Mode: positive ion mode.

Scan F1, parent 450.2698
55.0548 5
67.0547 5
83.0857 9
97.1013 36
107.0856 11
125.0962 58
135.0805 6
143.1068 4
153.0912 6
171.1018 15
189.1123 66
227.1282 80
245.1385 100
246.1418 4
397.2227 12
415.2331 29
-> Ion formula probably C21H40NO9+. It comes off at 3.9 min.
Peak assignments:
415.2331 C21H35O8+ (H2O + NH3 lost)
397.2227 C21H33O7+ (2 H2O + NH3 lost)
245.1385 C12H21O5+
227.1282 C12H19O4+
189.1123 C9H17O4+
171.1018 C9H15O3+
153.0912 C9H13O2+
143.1068 C8H15O2+
135.0805 C9H11O+
107.0856 C8H11+
97.1013 C7H13+
83.0857 C6H11+
67.0547 C5H7+
55.0548 C4H7+

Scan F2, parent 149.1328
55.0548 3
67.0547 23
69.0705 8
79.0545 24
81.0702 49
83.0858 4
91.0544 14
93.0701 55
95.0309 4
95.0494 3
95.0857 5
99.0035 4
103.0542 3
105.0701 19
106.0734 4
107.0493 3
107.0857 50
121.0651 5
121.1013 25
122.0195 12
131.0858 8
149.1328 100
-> The ion is C11H17+. It comes off at 3.8 min.
Peak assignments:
149.1328 C11H17+ (precursor)
107.0857 C8H11+ (C3H6 lost)
105.0701 C8H9+ (C3H8 lost)
95.0857 C7H11+ (C4H6 lost)
93.0701 C7H9+ (C4H8 lost)
91.0544 C7H7+ (C4H10 lost)
83.0858 C6H11+ (C5H6 lost)
81.0702 C6H9+ (C5H8 lost)
79.0545 C6H7+ (C5H10 lost)
69.0705 C5H9+ (C6H8 lost)
67.0547 C5H7+ (C6H10 lost)
55.0548 C4H7+ (C7H10 lost)

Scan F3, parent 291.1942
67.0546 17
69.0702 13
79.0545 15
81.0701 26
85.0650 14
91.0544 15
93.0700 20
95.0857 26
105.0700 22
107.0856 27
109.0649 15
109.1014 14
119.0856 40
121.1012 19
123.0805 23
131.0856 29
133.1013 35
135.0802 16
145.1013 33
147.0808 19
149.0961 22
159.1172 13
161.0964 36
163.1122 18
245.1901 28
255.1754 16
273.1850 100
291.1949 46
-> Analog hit: FA 18:2;O3 | [M+H-2H2O]+ | delta -2.0157 | -H2. That gives C18H27O3+. The formula is firmer than the structure. It comes off at 3.9 min.
Peak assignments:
291.1949 C18H27O3+ (precursor)
273.1850 C18H25O2+ (H2O lost)
255.1754 C18H23O+ (2 H2O lost)
245.1901 C17H25O+ (CH2O2 lost)
163.1122 C11H15O+ (C7H12O2 lost)
161.0964 C11H13O+ (C7H14O2 lost)
159.1172 C12H15+ (C6H12O3 lost)
149.0961 C10H13O+ (C8H14O2 lost)
147.0808 C10H11O+ (C8H16O2 lost)
145.1013 C11H13+ (C7H14O3 lost)
135.0802 C9H11O+ (C9H16O2 lost)
131.0856 C10H11+ (C8H16O3 lost)
119.0856 C9H11+ (C9H16O3 lost)
109.1014 C8H13+ (C10H14O3 lost)
109.0649 C7H9O+ (C11H18O2 lost)
107.0856 C8H11+ (C10H16O3 lost)
105.0700 C8H9+ (C10H18O3 lost)
95.0857 C7H11+ (C11H16O3 lost)
93.0700 C7H9+ (C11H18O3 lost)
91.0544 C7H7+
81.0701 C6H9+
79.0545 C6H7+
69.0702 C5H9+
67.0546 C5H7+

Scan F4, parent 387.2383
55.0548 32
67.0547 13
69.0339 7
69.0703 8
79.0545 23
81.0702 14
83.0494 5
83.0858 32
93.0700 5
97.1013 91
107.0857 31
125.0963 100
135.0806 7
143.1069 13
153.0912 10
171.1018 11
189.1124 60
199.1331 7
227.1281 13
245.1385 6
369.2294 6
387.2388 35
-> The ion is C20H35O7+. It comes off at 3.8 min.
Peak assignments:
387.2388 C20H35O7+ (precursor)
369.2294 C20H33O6+ (H2O lost)
245.1385 C12H21O5+ (C8H14O2 lost)
227.1281 C12H19O4+ (C8H16O3 lost)
199.1331 C11H19O3+ (C9H16O4 lost)
189.1124 C9H17O4+ (C11H18O3 lost)
171.1018 C9H15O3+
153.0912 C9H13O2+
143.1069 C8H15O2+
135.0806 C9H11O+
107.0857 C8H11+
97.1013 C7H13+
93.0700 C7H9+
83.0858 C6H11+
83.0494 C5H7O+
81.0702 C6H9+
79.0545 C6H7+
69.0703 C5H9+
69.0339 C4H5O+
67.0547 C5H7+
55.0548 C4H7+

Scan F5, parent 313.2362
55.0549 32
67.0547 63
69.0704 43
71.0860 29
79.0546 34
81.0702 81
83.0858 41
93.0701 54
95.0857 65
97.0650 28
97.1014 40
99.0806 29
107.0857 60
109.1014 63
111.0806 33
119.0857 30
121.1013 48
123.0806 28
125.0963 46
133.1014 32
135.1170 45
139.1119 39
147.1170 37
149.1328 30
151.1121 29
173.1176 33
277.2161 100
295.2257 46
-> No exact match. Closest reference: FA 18:2;O ([M+H]+ 297.2424), shifted by +15.9949 (+O). That gives C18H32O4 ([M+H]+). Most simply an extra oxygen (hydroxylated or oxidized form), position undetermined. The link is tentative. It comes off at 3.8 min.
Peak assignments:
295.2257 C18H31O3+ (H2O lost)
277.2161 C18H29O2+ (2 H2O lost)
151.1121 C10H15O+ (C8H18O3 lost)
149.1328 C11H17+ (C7H16O4 lost)
147.1170 C11H15+ (C7H18O4 lost)
139.1119 C9H15O+ (C9H18O3 lost)
135.1170 C10H15+ (C8H18O4 lost)
119.0857 C9H11+ (C9H22O4 lost)
111.0806 C7H11O+
109.1014 C8H13+
107.0857 C8H11+
99.0806 C6H11O+
97.1014 C7H13+
97.0650 C6H9O+
95.0857 C7H11+
93.0701 C7H9+
83.0858 C6H11+
81.0702 C6H9+
79.0546 C6H7+
71.0860 C5H11+
69.0704 C5H9+
67.0547 C5H7+
55.0549 C4H7+

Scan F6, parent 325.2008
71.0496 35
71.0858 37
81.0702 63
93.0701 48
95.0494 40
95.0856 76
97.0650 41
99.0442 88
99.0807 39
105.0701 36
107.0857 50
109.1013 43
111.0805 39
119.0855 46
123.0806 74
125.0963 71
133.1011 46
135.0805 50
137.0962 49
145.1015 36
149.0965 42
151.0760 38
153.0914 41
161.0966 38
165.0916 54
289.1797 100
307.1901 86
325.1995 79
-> The ion is C18H29O5+. It comes off at 3.9 min.
Peak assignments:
325.1995 C18H29O5+ (precursor)
307.1901 C18H27O4+ (H2O lost)
289.1797 C18H25O3+ (2 H2O lost)
165.0916 C10H13O2+ (C8H16O3 lost)
161.0966 C11H13O+ (C7H16O4 lost)
153.0914 C9H13O2+ (C9H16O3 lost)
151.0760 C9H11O2+ (C9H18O3 lost)
149.0965 C10H13O+ (C8H16O4 lost)
145.1015 C11H13+ (C7H16O5 lost)
137.0962 C9H13O+ (C9H16O4 lost)
135.0805 C9H11O+ (C9H18O4 lost)
119.0855 C9H11+
111.0805 C7H11O+
109.1013 C8H13+
107.0857 C8H11+
105.0701 C8H9+
99.0807 C6H11O+
99.0442 C5H7O2+
97.0650 C6H9O+
95.0856 C7H11+
95.0494 C6H7O+
93.0701 C7H9+
81.0702 C6H9+
71.0858 C5H11+
71.0496 C4H7O+

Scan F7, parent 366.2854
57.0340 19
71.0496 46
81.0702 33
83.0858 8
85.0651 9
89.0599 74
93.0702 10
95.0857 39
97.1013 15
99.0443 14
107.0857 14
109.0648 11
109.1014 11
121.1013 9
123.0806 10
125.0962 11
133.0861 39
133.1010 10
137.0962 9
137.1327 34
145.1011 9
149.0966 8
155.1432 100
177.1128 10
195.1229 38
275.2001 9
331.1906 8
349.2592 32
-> C18H40NO6+; most likely C18H36O6 as [M+NH4]+. No structure assigned. It comes off at 3.8 min.
Peak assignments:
349.2592 C18H37O6+ (NH3 lost)
195.1229 C8H19O5+ (C10H21NO lost)
177.1128 C8H17O4+ (C10H23NO2 lost)
155.1432 C10H19O+
149.0966 C10H13O+
145.1011 C11H13+
137.1327 C10H17+
137.0962 C9H13O+
109.1014 C8H13+
109.0648 C7H9O+
107.0857 C8H11+
99.0443 C5H7O2+
97.1013 C7H13+
95.0857 C7H11+
93.0702 C7H9+
89.0599 C4H9O2+
85.0651 C5H9O+
83.0858 C6H11+
81.0702 C6H9+
71.0496 C4H7O+
57.0340 C3H5O+

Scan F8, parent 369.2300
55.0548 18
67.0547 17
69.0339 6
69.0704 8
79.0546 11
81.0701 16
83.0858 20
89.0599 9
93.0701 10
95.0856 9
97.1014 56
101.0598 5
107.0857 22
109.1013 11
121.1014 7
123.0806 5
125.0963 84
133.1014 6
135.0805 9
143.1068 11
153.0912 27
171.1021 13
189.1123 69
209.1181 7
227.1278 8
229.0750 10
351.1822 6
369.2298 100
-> The ion is C20H33O6+. It comes off at 3.8 min.
Peak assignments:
369.2298 C20H33O6+ (precursor)
227.1278 C12H19O4+ (C8H14O2 lost)
209.1181 C12H17O3+ (C8H16O3 lost)
189.1123 C9H17O4+ (C11H16O2 lost)
171.1021 C9H15O3+ (C11H18O3 lost)
153.0912 C9H13O2+
143.1068 C8H15O2+
135.0805 C9H11O+
109.1013 C8H13+
107.0857 C8H11+
101.0598 C5H9O2+
97.1014 C7H13+
95.0856 C7H11+
93.0701 C7H9+
89.0599 C4H9O2+
83.0858 C6H11+
81.0701 C6H9+
79.0546 C6H7+
69.0704 C5H9+
69.0339 C4H5O+
67.0547 C5H7+
55.0548 C4H7+

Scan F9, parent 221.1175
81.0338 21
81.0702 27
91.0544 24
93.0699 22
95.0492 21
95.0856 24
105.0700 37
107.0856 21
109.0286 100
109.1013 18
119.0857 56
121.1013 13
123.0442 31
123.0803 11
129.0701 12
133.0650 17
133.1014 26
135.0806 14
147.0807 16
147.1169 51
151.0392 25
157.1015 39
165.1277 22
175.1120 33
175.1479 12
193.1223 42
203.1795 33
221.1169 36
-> The ion is C13H17O3+. It comes off at 3.9 min.
Chance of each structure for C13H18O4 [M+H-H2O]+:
8-(5-formylfuran-2-yl)octanoic acid, O=Cc1ccc(CCCCCCCC(=O)O)o1 0.37
something else 0.63
Peak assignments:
221.1169 C13H17O3+ (precursor)
193.1223 C12H17O2+ (CO lost)
175.1120 C12H15O+ (CH2O2 lost)
165.1277 C11H17O+ (C2O2 lost)
157.1015 C12H13+ (CH2O2 + H2O lost)
151.0392 C8H7O3+ (C5H10 lost)
147.1169 C11H15+ (C2H2O3 lost)
147.0807 C10H11O+ (C3H6O2 lost)
135.0806 C9H11O+ (C4H6O2 lost)
133.0650 C9H9O+ (C4H8O2 lost)
129.0701 C10H9+ (C3H8O3 lost)
123.0442 C7H7O2+ (C6H10O lost)
119.0857 C9H11+ (C4H6O3 lost)
109.1013 C8H13+ (C5H4O3 lost)
109.0286 C6H5O2+ (C7H12O lost)
107.0856 C8H11+ (C5H6O3 lost)
105.0700 C8H9+ (C5H8O3 lost)
95.0856 C7H11+ (C6H6O3 lost)
95.0492 C6H7O+ (C7H10O2 lost)
93.0699 C7H9+ (C6H8O3 lost)
91.0544 C7H7+ (C6H10O3 lost)
81.0702 C6H9+ (C7H8O3 lost)
81.0338 C5H5O+ (C8H12O2 lost)

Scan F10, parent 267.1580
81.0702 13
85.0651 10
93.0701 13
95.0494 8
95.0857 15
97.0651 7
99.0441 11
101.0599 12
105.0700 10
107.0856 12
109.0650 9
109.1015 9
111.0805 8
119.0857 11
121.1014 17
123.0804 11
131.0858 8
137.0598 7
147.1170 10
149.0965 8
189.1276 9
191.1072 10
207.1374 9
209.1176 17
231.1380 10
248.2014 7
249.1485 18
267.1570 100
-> Unassigned. It comes off at 3.8 min.

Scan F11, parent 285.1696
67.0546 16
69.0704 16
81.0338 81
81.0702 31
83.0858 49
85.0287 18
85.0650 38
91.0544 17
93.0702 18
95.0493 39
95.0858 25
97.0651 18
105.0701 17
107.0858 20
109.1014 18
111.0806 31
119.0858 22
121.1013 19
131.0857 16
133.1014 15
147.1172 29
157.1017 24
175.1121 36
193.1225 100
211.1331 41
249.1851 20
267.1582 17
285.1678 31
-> C15H25O5+; most likely C15H24O5 as [M+H]+. No structure assigned. It comes off at 3.8 min.
Chance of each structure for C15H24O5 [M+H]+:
O=C(CCCCCCCc1ccco1)OCC(O)CO (in silico) 0.11
CCC=CCC1C(=O)CCC1CC(=O)OCC(O)CO 0.10
something else 0.79
Peak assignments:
285.1678 C15H25O5+ (precursor)
267.1582 C15H23O4+ (H2O lost)
211.1331 C12H19O3+ (C3H6O2 lost)
193.1225 C12H17O2+ (C3H8O3 lost)
175.1121 C12H15O+ (C3H10O4 lost)
157.1017 C12H13+ (C3H12O5 lost)
147.1172 C11H15+ (C4H10O5 lost)
131.0857 C10H11+ (C5H14O5 lost)
119.0858 C9H11+ (C6H14O5 lost)
111.0806 C7H11O+ (C8H14O4 lost)
109.1014 C8H13+ (C7H12O5 lost)
107.0858 C8H11+ (C7H14O5 lost)
105.0701 C8H9+ (C7H16O5 lost)
97.0651 C6H9O+ (C9H16O4 lost)
95.0858 C7H11+ (C8H14O5 lost)
95.0493 C6H7O+ (C9H18O4 lost)
93.0702 C7H9+ (C8H16O5 lost)
91.0544 C7H7+ (C8H18O5 lost)
85.0650 C5H9O+
85.0287 C4H5O2+
83.0858 C6H11+
81.0702 C6H9+
81.0338 C5H5O+
69.0704 C5H9+
67.0546 C5H7+

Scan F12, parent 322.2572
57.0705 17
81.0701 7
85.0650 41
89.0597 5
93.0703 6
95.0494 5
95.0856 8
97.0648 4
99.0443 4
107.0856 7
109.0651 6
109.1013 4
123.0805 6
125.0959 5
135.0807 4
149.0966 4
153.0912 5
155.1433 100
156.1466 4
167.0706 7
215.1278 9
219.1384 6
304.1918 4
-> C16H36NO5+; most likely C16H32O5 as [M+NH4]+. No structure assigned. It comes off at 3.9 min.
Peak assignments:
155.1433 C10H19O+ (C6H17NO4 lost)
153.0912 C9H13O2+ (C7H23NO3 lost)
149.0966 C10H13O+ (C6H23NO4 lost)
135.0807 C9H11O+ (C7H25NO4 lost)
109.1013 C8H13+
109.0651 C7H9O+
107.0856 C8H11+
99.0443 C5H7O2+
97.0648 C6H9O+
95.0856 C7H11+
95.0494 C6H7O+
93.0703 C7H9+
89.0597 C4H9O2+
85.0650 C5H9O+
81.0701 C6H9+
57.0705 C4H9+

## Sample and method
Organism: Homo sapiens
Acquired on: Q Exactive
Sample metadata: method: C18 positive ESI, Q Exactive; extract: ethanol-water (9:1); material: vagina; clinical group: healthy
Data set: Amerindians UrbanizationGradient
